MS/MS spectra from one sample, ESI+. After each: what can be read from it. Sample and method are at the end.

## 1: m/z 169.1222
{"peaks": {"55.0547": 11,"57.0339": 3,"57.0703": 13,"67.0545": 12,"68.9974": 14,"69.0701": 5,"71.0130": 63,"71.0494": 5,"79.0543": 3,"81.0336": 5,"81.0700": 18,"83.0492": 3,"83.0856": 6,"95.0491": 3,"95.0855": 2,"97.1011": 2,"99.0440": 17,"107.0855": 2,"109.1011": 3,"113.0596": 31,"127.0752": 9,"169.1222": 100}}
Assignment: Ion formula C10H17O2+; adduct and structure open. Estimated probability 1.00. It comes off at 6.8 min.
Assigned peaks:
  55.0547: C4H7+
  57.0339: C3H5O+
  57.0703: C4H9+
  67.0545: C5H7+
  68.9974: C3HO2+
  69.0701: C5H9+
  71.0130: C3H3O2+ (C7H14 lost)
  71.0494: C4H7O+ (C6H10O lost)
  79.0543: C6H7+ (C4H10O2 lost)
  81.0336: C5H5O+ (C5H12O lost)
  81.0700: C6H9+ (C4H8O2 lost)
  83.0492: C5H7O+ (C5H10O lost)
  83.0856: C6H11+ (C4H6O2 lost)
  95.0491: C6H7O+ (C4H10O lost)
  99.0440: C5H7O2+ (C5H10 lost)
  109.1011: C8H13+ (C2H4O2 lost)
  113.0596: C6H9O2+ (C4H8 lost)
  127.0752: C7H11O2+ (C3H6 lost)
  169.1222: C10H17O2+ precursor

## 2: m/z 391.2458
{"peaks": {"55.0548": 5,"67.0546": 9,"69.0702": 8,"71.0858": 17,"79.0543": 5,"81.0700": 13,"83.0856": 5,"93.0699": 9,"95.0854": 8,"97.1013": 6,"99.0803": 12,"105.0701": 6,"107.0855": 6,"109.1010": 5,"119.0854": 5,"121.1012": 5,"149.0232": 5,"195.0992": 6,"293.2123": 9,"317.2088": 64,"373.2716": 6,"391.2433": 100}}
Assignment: Likely formula C21H36O5 ([M+Na]+, ion C21H36NaO5+). Estimated probability 0.96. It comes off at 6.9 min.
Assigned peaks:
  55.0548: C4H7+
  67.0546: C5H7+
  69.0702: C5H9+
  71.0858: C5H11+
  79.0543: C6H7+
  81.0700: C6H9+
  83.0856: C6H11+
  93.0699: C7H9+
  95.0854: C7H11+
  97.1013: C7H13+
  99.0803: C6H11O+
  105.0701: C8H9+
  107.0855: C8H11+
  109.1010: C8H13+
  119.0854: C9H11+
  149.0232: C8H5O3+
  195.0992: C9H16NaO3+
  317.2088: C18H30NaO3+ (C3H6O2 lost)
  391.2433: C21H36NaO5+ precursor

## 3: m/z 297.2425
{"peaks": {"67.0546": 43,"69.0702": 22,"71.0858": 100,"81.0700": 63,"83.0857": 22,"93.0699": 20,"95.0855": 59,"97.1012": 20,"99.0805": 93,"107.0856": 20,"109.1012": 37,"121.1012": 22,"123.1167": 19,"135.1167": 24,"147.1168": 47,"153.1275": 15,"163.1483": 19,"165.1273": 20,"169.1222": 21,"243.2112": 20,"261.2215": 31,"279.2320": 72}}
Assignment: Ion formula C18H33O3+; adduct and structure open. Estimated probability 1.00. It comes off at 6.9 min.
Assigned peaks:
  67.0546: C5H7+
  69.0702: C5H9+
  71.0858: C5H11+
  81.0700: C6H9+
  83.0857: C6H11+
  93.0699: C7H9+
  95.0855: C7H11+
  97.1012: C7H13+
  99.0805: C6H11O+
  107.0856: C8H11+
  109.1012: C8H13+
  123.1167: C9H15+
  135.1167: C10H15+
  147.1168: C11H15+
  153.1275: C10H17O+
  163.1483: C12H19+
  165.1273: C11H17O+
  169.1222: C10H17O2+
  243.2112: C18H27+ (3 H2O lost)
  261.2215: C18H29O+ (2 H2O lost)
  279.2320: C18H31O2+ (H2O lost)

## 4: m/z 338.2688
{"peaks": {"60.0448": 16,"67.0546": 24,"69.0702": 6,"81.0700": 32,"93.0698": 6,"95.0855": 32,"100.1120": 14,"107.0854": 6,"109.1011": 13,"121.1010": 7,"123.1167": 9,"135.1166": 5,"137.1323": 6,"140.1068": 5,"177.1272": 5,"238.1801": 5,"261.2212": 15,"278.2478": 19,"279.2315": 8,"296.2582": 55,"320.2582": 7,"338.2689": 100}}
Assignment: Ion formula C20H36NO3+; adduct and structure open. Estimated probability 1.00. It comes off at 6.9 min.
Assigned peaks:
  60.0448: C2H6NO+
  67.0546: C5H7+
  69.0702: C5H9+
  81.0700: C6H9+
  93.0698: C7H9+
  95.0855: C7H11+
  100.1120: C6H14N+
  107.0854: C8H11+
  109.1011: C8H13+
  123.1167: C9H15+
  135.1166: C10H15+
  137.1323: C10H17+
  140.1068: C8H14NO+
  177.1272: C12H17O+
  238.1801: C14H24NO2+
  261.2212: C18H29O+ (C2H7NO2 lost)
  278.2478: C18H32NO+ (C2H4O2 lost)
  279.2315: C18H31O2+ (C2H5NO lost)
  296.2582: C18H34NO2+ (C2H2O lost)
  320.2582: C20H34NO2+ (H2O lost)
  338.2689: C20H36NO3+ precursor

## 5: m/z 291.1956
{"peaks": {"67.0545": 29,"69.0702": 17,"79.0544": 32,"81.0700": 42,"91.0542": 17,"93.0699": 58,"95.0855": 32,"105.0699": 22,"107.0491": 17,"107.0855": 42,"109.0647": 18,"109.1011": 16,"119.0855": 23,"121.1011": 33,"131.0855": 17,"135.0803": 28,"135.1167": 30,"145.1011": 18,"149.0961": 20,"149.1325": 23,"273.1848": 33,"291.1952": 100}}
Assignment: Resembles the [M+H]+ spectrum of FA 18:4 (m/z 277.2162); the precursor differs by +O -H2. That gives C18H26O3 ([M+H]+). Suggests CH2 oxidized to a carbonyl. The scaffold is a hypothesis. It comes off at 6.9 min.
Assigned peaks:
  67.0545: C5H7+
  69.0702: C5H9+
  79.0544: C6H7+
  81.0700: C6H9+
  91.0542: C7H7+
  93.0699: C7H9+
  95.0855: C7H11+
  105.0699: C8H9+
  107.0491: C7H7O+
  107.0855: C8H11+
  109.0647: C7H9O+
  109.1011: C8H13+
  119.0855: C9H11+
  131.0855: C10H11+
  135.0803: C9H11O+
  135.1167: C10H15+
  145.1011: C11H13+
  149.0961: C10H13O+
  149.1325: C11H17+
  273.1848: C18H25O2+ (H2O lost)
  291.1952: C18H27O3+ precursor

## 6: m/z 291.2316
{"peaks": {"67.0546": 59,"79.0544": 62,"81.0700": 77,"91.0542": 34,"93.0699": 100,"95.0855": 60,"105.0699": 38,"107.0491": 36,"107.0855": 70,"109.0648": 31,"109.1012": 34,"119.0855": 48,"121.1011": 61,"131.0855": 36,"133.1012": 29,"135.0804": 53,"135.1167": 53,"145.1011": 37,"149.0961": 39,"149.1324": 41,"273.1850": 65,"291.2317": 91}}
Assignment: Ion formula C19H31O2+; adduct and structure open. Estimated probability 1.00. It comes off at 6.9 min.
Assigned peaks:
  67.0546: C5H7+
  79.0544: C6H7+
  81.0700: C6H9+
  91.0542: C7H7+
  93.0699: C7H9+
  95.0855: C7H11+
  105.0699: C8H9+
  107.0491: C7H7O+
  107.0855: C8H11+
  109.0648: C7H9O+
  109.1012: C8H13+
  119.0855: C9H11+
  131.0855: C10H11+
  133.1012: C10H13+
  135.0804: C9H11O+
  135.1167: C10H15+
  145.1011: C11H13+
  149.0961: C10H13O+
  149.1324: C11H17+
  291.2317: C19H31O2+ precursor

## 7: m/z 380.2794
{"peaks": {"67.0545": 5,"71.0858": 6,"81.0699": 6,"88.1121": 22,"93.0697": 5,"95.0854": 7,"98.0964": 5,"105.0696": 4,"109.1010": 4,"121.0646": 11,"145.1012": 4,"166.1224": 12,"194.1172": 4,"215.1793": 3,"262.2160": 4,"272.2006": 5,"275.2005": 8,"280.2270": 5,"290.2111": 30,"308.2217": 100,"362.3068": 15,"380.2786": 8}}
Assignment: Ion formula C22H38NO4+; adduct and structure open. Estimated probability 0.98. It comes off at 6.9 min.
Assigned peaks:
  67.0545: C5H7+
  71.0858: C5H11+
  81.0699: C6H9+
  88.1121: C5H14N+
  93.0697: C7H9+
  95.0854: C7H11+
  98.0964: C6H12N+
  121.0646: C8H9O+
  166.1224: C10H16NO+
  262.2160: C17H28NO+
  275.2005: C18H27O2+
  280.2270: C17H30NO2+
  290.2111: C18H28NO2+ (C4H10O2 lost)
  308.2217: C18H30NO3+ (C4H8O lost)
  380.2786: C22H38NO4+ precursor

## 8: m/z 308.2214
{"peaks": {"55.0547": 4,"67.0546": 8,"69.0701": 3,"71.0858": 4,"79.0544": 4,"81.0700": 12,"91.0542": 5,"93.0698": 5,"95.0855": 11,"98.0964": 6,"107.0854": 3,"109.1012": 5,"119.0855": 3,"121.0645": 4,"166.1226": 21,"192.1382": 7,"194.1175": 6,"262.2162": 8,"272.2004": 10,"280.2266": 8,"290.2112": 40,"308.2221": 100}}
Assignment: Ion formula C18H30NO3+; adduct and structure open. Estimated probability 0.98. It comes off at 6.9 min.
Assigned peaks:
  55.0547: C4H7+
  67.0546: C5H7+
  69.0701: C5H9+
  71.0858: C5H11+
  79.0544: C6H7+
  81.0700: C6H9+
  91.0542: C7H7+
  93.0698: C7H9+
  95.0855: C7H11+
  98.0964: C6H12N+
  107.0854: C8H11+
  109.1012: C8H13+
  119.0855: C9H11+
  121.0645: C8H9O+
  166.1226: C10H16NO+
  192.1382: C12H18NO+
  194.1175: C11H16NO2+
  262.2162: C17H28NO+ (CH2O2 lost)
  272.2004: C18H26NO+ (2 H2O lost)
  280.2266: C17H30NO2+ (CO lost)
  290.2112: C18H28NO2+ (H2O lost)
  308.2221: C18H30NO3+ precursor

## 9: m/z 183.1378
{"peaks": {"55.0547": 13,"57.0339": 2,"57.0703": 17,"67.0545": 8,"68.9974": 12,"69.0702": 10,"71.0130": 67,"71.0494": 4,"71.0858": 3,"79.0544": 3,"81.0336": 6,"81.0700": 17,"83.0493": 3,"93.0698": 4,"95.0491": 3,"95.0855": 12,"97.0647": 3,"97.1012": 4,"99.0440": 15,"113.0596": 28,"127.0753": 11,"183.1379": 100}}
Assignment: Likely formula C11H18O2 ([M+H]+, ion C11H19O2+). Estimated probability 0.96. It comes off at 6.9 min.
Structure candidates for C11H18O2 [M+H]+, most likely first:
  2-hexyl-2,3-dihydropyran-4-one, CCCCCCC1CC(=O)C=CO1 0.18
  4-hexyl-3-hydroxycyclopent-2-en-1-one, CCCCCCC1CC(=O)C=C1O 0.04
  3-methyl-2-pentyl-2,3-dihydropyran-4-one, CCCCCC1OC=CC(=O)C1C 0.04
  2-methyl-2-pentyl-3H-pyran-4-one, CCCCCC1(C)CC(=O)C=CO1 0.04
  something else 0.70
Assigned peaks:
  55.0547: C4H7+
  57.0703: C4H9+
  67.0545: C5H7+
  68.9974: C3HO2+
  69.0702: C5H9+
  71.0130: C3H3O2+
  71.0494: C4H7O+
  71.0858: C5H11+
  79.0544: C6H7+
  81.0336: C5H5O+
  81.0700: C6H9+
  83.0493: C5H7O+
  93.0698: C7H9+ (C4H10O2 lost)
  95.0491: C6H7O+ (C5H12O lost)
  95.0855: C7H11+ (C4H8O2 lost)
  97.0647: C6H9O+ (C5H10O lost)
  97.1012: C7H13+ (C4H6O2 lost)
  99.0440: C5H7O2+ (C6H12 lost)
  113.0596: C6H9O2+ (C5H10 lost)
  127.0753: C7H11O2+ (C4H8 lost)
  183.1379: C11H19O2+ precursor

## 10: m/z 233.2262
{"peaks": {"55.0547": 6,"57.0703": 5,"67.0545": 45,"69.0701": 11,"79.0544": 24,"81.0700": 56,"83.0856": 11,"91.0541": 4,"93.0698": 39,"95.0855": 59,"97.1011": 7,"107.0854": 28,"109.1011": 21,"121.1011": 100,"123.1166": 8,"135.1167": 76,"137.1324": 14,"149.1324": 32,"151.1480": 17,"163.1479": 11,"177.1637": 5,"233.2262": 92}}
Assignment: Ion formula C17H29+; adduct and structure open. Estimated probability 1.00. It comes off at 6.9 min.
Assigned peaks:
  55.0547: C4H7+
  57.0703: C4H9+
  67.0545: C5H7+
  69.0701: C5H9+
  79.0544: C6H7+
  81.0700: C6H9+
  83.0856: C6H11+
  93.0698: C7H9+
  95.0855: C7H11+
  97.1011: C7H13+
  107.0854: C8H11+
  109.1011: C8H13+
  123.1166: C9H15+
  135.1167: C10H15+ (C7H14 lost)
  137.1324: C10H17+ (C7H12 lost)
  149.1324: C11H17+ (C6H12 lost)
  151.1480: C11H19+ (C6H10 lost)
  163.1479: C12H19+ (C5H10 lost)
  177.1637: C13H21+ (C4H8 lost)
  233.2262: C17H29+ precursor

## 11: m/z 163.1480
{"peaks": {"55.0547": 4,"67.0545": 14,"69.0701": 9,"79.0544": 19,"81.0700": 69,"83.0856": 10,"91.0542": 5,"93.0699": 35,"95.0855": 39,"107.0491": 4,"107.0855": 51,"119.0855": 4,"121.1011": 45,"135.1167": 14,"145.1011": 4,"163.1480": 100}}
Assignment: Ion formula C12H19+; adduct and structure open. Estimated probability 1.00. It comes off at 6.9 min.
Assigned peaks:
  55.0547: C4H7+
  67.0545: C5H7+ (C7H12 lost)
  69.0701: C5H9+ (C7H10 lost)
  79.0544: C6H7+ (C6H12 lost)
  81.0700: C6H9+ (C6H10 lost)
  83.0856: C6H11+ (C6H8 lost)
  91.0542: C7H7+ (C5H12 lost)
  93.0699: C7H9+ (C5H10 lost)
  95.0855: C7H11+ (C5H8 lost)
  107.0855: C8H11+ (C4H8 lost)
  119.0855: C9H11+ (C3H8 lost)
  135.1167: C10H15+ (C2H4 lost)
  163.1480: C12H19+ precursor

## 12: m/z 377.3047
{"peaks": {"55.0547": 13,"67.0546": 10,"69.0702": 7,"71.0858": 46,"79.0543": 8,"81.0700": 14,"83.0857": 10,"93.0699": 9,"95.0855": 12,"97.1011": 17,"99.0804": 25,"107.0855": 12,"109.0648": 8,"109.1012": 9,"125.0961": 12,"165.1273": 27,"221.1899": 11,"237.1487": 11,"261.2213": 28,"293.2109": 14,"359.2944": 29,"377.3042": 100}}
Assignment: Ion formula C24H41O3+; adduct and structure open. Estimated probability 0.96. It comes off at 6.9 min.
Assigned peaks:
  55.0547: C4H7+
  67.0546: C5H7+
  69.0702: C5H9+
  71.0858: C5H11+
  79.0543: C6H7+
  81.0700: C6H9+
  83.0857: C6H11+
  93.0699: C7H9+
  95.0855: C7H11+
  97.1011: C7H13+
  99.0804: C6H11O+
  107.0855: C8H11+
  109.0648: C7H9O+
  109.1012: C8H13+
  125.0961: C8H13O+
  165.1273: C11H17O+
  221.1899: C15H25O+
  237.1487: C14H21O3+
  261.2213: C18H29O+
  293.2109: C18H29O3+ (C6H12 lost)
  359.2944: C24H39O2+ (H2O lost)
  377.3042: C24H41O3+ precursor

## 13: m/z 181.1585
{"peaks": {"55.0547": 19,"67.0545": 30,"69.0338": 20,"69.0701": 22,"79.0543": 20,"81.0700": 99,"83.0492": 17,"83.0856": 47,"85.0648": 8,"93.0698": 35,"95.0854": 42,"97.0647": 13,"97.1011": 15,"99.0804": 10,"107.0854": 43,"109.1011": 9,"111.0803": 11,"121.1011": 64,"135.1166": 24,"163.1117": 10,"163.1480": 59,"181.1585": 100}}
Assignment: Ion formula C12H21O+; adduct and structure open. Estimated probability 1.00. It comes off at 6.9 min.
Assigned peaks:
  55.0547: C4H7+
  67.0545: C5H7+
  69.0338: C4H5O+
  69.0701: C5H9+
  79.0543: C6H7+
  81.0700: C6H9+
  83.0492: C5H7O+ (C7H14 lost)
  83.0856: C6H11+ (C6H10O lost)
  85.0648: C5H9O+ (C7H12 lost)
  93.0698: C7H9+ (C5H12O lost)
  95.0854: C7H11+ (C5H10O lost)
  97.0647: C6H9O+ (C6H12 lost)
  97.1011: C7H13+ (C5H8O lost)
  99.0804: C6H11O+ (C6H10 lost)
  107.0854: C8H11+ (C4H10O lost)
  109.1011: C8H13+ (C4H8O lost)
  111.0803: C7H11O+ (C5H10 lost)
  135.1166: C10H15+ (C2H6O lost)
  163.1480: C12H19+ (H2O lost)
  181.1585: C12H21O+ precursor

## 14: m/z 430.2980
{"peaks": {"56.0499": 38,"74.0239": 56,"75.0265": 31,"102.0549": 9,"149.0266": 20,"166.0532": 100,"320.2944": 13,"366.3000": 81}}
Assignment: Likely formula C23H43NO4S ([M+H]+, ion C23H44NO4S+). Likely class: Carboxylic acids and derivatives. Estimated probability 0.99. It comes off at 6.9 min.
Assigned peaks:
  56.0499: C3H6N+
  74.0239: C2H4NO2+
  75.0265: C3H7S+
  102.0549: C4H8NO2+
  149.0266: C5H9O3S+
  166.0532: C5H12NO3S+
  320.2944: C21H38NO+
  366.3000: C22H40NO3+ (CH4OS lost)

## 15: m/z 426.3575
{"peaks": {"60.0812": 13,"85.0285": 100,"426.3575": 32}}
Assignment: Ion formula C25H48NO4+; adduct and structure open. Likely class: Fatty Acyls. Estimated probability 1.00. It comes off at 6.9 min.
Assigned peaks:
  60.0812: C3H10N+
  85.0285: C4H5O2+
  426.3575: C25H48NO4+ precursor

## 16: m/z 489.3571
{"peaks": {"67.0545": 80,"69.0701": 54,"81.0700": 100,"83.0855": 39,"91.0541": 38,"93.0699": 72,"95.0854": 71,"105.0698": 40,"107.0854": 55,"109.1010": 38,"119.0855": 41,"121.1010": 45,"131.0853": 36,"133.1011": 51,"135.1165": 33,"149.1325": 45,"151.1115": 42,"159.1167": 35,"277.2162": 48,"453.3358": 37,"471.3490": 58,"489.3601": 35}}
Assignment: Ion formula C30H49O5+; adduct and structure open. Estimated probability 1.00. It comes off at 7.0 min.
Assigned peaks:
  67.0545: C5H7+
  69.0701: C5H9+
  81.0700: C6H9+
  83.0855: C6H11+
  91.0541: C7H7+
  93.0699: C7H9+
  95.0854: C7H11+
  105.0698: C8H9+
  107.0854: C8H11+
  109.1010: C8H13+
  119.0855: C9H11+
  131.0853: C10H11+
  133.1011: C10H13+
  135.1165: C10H15+
  149.1325: C11H17+
  151.1115: C10H15O+
  159.1167: C12H15+
  277.2162: C18H29O2+
  453.3358: C30H45O3+ (2 H2O lost)
  489.3601: C30H49O5+ precursor

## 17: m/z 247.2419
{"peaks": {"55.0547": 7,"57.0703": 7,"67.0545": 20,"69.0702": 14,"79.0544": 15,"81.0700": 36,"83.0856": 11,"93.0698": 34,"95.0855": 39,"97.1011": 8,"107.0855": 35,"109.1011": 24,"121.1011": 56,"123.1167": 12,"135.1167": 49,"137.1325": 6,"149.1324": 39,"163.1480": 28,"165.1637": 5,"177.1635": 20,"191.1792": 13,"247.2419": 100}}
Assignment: Ion formula C18H31+; adduct and structure open. Estimated probability 1.00. It comes off at 7.0 min.
Assigned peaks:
  55.0547: C4H7+
  57.0703: C4H9+
  67.0545: C5H7+
  69.0702: C5H9+
  79.0544: C6H7+
  81.0700: C6H9+
  83.0856: C6H11+
  93.0698: C7H9+
  95.0855: C7H11+
  97.1011: C7H13+
  107.0855: C8H11+
  109.1011: C8H13+
  123.1167: C9H15+
  135.1167: C10H15+
  137.1325: C10H17+
  149.1324: C11H17+ (C7H14 lost)
  163.1480: C12H19+ (C6H12 lost)
  165.1637: C12H21+ (C6H10 lost)
  177.1635: C13H21+ (C5H10 lost)
  191.1792: C14H23+ (C4H8 lost)
  247.2419: C18H31+ precursor

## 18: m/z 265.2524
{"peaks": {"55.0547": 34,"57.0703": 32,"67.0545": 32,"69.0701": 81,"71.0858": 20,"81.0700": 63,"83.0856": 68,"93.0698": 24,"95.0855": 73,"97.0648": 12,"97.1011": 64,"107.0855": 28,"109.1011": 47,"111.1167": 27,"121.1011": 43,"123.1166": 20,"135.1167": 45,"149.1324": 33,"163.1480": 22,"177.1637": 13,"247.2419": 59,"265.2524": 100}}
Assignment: Ion formula C18H33O+; adduct and structure open. Estimated probability 1.00. It comes off at 7.0 min.
Assigned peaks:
  55.0547: C4H7+
  57.0703: C4H9+
  67.0545: C5H7+
  69.0701: C5H9+
  71.0858: C5H11+
  81.0700: C6H9+
  83.0856: C6H11+
  93.0698: C7H9+
  95.0855: C7H11+
  97.0648: C6H9O+
  97.1011: C7H13+
  107.0855: C8H11+
  109.1011: C8H13+
  111.1167: C8H15+
  123.1166: C9H15+
  135.1167: C10H15+
  149.1324: C11H17+
  163.1480: C12H19+
  177.1637: C13H21+ (C5H12O lost)
  247.2419: C18H31+ (H2O lost)
  265.2524: C18H33O+ precursor

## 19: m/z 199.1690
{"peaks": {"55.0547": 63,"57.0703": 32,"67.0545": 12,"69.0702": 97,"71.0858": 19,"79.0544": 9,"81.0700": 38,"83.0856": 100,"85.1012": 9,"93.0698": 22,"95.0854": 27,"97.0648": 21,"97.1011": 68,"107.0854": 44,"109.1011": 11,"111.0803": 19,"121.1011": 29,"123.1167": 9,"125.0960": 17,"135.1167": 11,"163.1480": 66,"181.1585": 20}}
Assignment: Ion formula C12H23O2+; adduct and structure open. Estimated probability 1.00. It comes off at 7.0 min.
Structure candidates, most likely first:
  5-Dodecanolide, CCCCCCCC1CCCC(=O)O1 as [M+H]+ 0.30
  3-hydroxylauric acid, CCCCCCCCCC(O)CC(=O)O as [M+H-H2O]+ 0.03
  something else 0.67
Assigned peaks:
  55.0547: C4H7+
  57.0703: C4H9+
  67.0545: C5H7+
  69.0702: C5H9+
  71.0858: C5H11+
  79.0544: C6H7+
  81.0700: C6H9+
  83.0856: C6H11+
  85.1012: C6H13+
  93.0698: C7H9+
  95.0854: C7H11+
  97.0648: C6H9O+
  97.1011: C7H13+
  107.0854: C8H11+ (C4H12O2 lost)
  109.1011: C8H13+ (C4H10O2 lost)
  111.0803: C7H11O+ (C5H12O lost)
  123.1167: C9H15+ (C3H8O2 lost)
  125.0960: C8H13O+ (C4H10O lost)
  135.1167: C10H15+ (C2H8O2 lost)
  163.1480: C12H19+ (2 H2O lost)
  181.1585: C12H21O+ (H2O lost)

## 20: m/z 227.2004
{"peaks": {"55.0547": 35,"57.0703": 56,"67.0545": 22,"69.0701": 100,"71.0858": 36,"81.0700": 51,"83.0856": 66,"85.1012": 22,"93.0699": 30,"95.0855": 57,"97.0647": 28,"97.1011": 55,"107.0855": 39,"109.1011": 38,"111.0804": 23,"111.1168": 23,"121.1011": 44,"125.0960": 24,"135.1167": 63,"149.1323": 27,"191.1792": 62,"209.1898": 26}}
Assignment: Ion formula C14H27O2+; adduct and structure open. Estimated probability 1.00. It comes off at 7.0 min.
Assigned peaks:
  55.0547: C4H7+
  57.0703: C4H9+
  67.0545: C5H7+
  69.0701: C5H9+
  71.0858: C5H11+
  81.0700: C6H9+
  83.0856: C6H11+
  85.1012: C6H13+
  93.0699: C7H9+
  95.0855: C7H11+
  97.0647: C6H9O+
  97.1011: C7H13+
  107.0855: C8H11+
  109.1011: C8H13+
  111.0804: C7H11O+
  111.1168: C8H15+
  125.0960: C8H13O+
  149.1323: C11H17+ (C3H10O2 lost)
  191.1792: C14H23+ (2 H2O lost)
  209.1898: C14H25O+ (H2O lost)

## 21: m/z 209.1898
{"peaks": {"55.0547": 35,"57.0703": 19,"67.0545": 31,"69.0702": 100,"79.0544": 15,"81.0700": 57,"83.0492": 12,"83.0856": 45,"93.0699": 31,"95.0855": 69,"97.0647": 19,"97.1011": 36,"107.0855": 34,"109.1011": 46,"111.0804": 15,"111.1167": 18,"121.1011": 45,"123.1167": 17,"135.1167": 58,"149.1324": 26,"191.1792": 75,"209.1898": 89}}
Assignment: Ion formula C14H25O+; adduct and structure open. Estimated probability 1.00. It comes off at 7.0 min.
Assigned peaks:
  55.0547: C4H7+
  57.0703: C4H9+
  67.0545: C5H7+
  69.0702: C5H9+
  79.0544: C6H7+
  81.0700: C6H9+
  83.0492: C5H7O+
  83.0856: C6H11+
  93.0699: C7H9+
  95.0855: C7H11+
  97.0647: C6H9O+
  97.1011: C7H13+
  107.0855: C8H11+
  109.1011: C8H13+
  111.0804: C7H11O+ (C7H14 lost)
  111.1167: C8H15+ (C6H10O lost)
  123.1167: C9H15+ (C5H10O lost)
  135.1167: C10H15+ (C4H10O lost)
  149.1324: C11H17+ (C3H8O lost)
  191.1792: C14H23+ (H2O lost)
  209.1898: C14H25O+ precursor

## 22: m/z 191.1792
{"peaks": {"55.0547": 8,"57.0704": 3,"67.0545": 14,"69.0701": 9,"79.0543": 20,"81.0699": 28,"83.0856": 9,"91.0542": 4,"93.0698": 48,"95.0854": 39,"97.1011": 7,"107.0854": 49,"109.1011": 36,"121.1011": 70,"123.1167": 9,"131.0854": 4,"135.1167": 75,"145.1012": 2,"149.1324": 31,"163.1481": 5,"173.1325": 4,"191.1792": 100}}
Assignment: Ion formula C14H23+; adduct and structure open. Estimated probability 1.00. It comes off at 7.0 min.
Assigned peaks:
  55.0547: C4H7+
  57.0704: C4H9+
  67.0545: C5H7+
  69.0701: C5H9+
  79.0543: C6H7+
  81.0699: C6H9+
  83.0856: C6H11+
  91.0542: C7H7+
  93.0698: C7H9+ (C7H14 lost)
  95.0854: C7H11+ (C7H12 lost)
  97.1011: C7H13+ (C7H10 lost)
  107.0854: C8H11+ (C6H12 lost)
  109.1011: C8H13+ (C6H10 lost)
  123.1167: C9H15+ (C5H8 lost)
  135.1167: C10H15+ (C4H8 lost)
  149.1324: C11H17+ (C3H6 lost)
  163.1481: C12H19+ (C2H4 lost)
  191.1792: C14H23+ precursor

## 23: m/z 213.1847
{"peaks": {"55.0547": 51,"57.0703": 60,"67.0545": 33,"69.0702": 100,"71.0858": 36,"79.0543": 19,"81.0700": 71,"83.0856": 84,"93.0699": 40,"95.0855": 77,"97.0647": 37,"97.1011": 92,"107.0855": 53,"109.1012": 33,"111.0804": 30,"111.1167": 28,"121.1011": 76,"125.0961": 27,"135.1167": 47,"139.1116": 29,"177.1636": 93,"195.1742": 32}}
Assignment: Ion formula C13H25O2+; adduct and structure open. Estimated probability 1.00. It comes off at 7.0 min.
Structure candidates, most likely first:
  13-Hydroxytridecanoic acid, O=C(O)CCCCCCCCCCCCO as [M+H-H2O]+ 0.04
  delta-Tridecalactone, CCCCCCCCC1CCCC(=O)O1 as [M+H]+ 0.04
  8-hydroxytridecanoic acid, CCCCCC(O)CCCCCCC(=O)O as [M+H-H2O]+ 0.03
  something else 0.89
Assigned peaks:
  55.0547: C4H7+
  57.0703: C4H9+
  67.0545: C5H7+
  69.0702: C5H9+
  71.0858: C5H11+
  79.0543: C6H7+
  81.0700: C6H9+
  83.0856: C6H11+
  93.0699: C7H9+
  95.0855: C7H11+
  97.0647: C6H9O+
  97.1011: C7H13+
  107.0855: C8H11+
  109.1012: C8H13+
  111.0804: C7H11O+
  111.1167: C8H15+
  125.0961: C8H13O+ (C5H12O lost)
  135.1167: C10H15+ (C3H10O2 lost)
  139.1116: C9H15O+ (C4H10O lost)
  177.1636: C13H21+ (2 H2O lost)
  195.1742: C13H23O+ (H2O lost)

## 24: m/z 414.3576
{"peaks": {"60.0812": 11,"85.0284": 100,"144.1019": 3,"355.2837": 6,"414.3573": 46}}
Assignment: acylcarnitine; CAR 17:0; C24H47NO4; [M+H]+. It comes off at 7.0 min.
Assigned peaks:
  60.0812: C3H10N+
  85.0284: C4H5O2+
  355.2837: C21H39O4+ (C3H9N lost)
  414.3573: C24H48NO4+ precursor

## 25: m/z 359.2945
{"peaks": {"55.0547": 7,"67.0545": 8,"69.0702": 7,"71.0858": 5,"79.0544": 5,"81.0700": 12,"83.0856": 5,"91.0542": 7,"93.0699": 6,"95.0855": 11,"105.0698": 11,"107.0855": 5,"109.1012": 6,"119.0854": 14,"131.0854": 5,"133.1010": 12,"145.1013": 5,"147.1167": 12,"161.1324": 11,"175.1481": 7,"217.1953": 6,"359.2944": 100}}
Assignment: Ion formula C24H39O2+; adduct and structure open. Estimated probability 1.00. It comes off at 7.1 min.
Assigned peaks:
  55.0547: C4H7+
  67.0545: C5H7+
  69.0702: C5H9+
  71.0858: C5H11+
  79.0544: C6H7+
  81.0700: C6H9+
  83.0856: C6H11+
  91.0542: C7H7+
  93.0699: C7H9+
  95.0855: C7H11+
  105.0698: C8H9+
  107.0855: C8H11+
  109.1012: C8H13+
  119.0854: C9H11+
  131.0854: C10H11+
  133.1010: C10H13+
  145.1013: C11H13+
  147.1167: C11H15+
  161.1324: C12H17+
  175.1481: C13H19+
  217.1953: C16H25+
  359.2944: C24H39O2+ precursor

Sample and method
Source given for the study: environmental samples
Instrument: Q Exactive
Preparation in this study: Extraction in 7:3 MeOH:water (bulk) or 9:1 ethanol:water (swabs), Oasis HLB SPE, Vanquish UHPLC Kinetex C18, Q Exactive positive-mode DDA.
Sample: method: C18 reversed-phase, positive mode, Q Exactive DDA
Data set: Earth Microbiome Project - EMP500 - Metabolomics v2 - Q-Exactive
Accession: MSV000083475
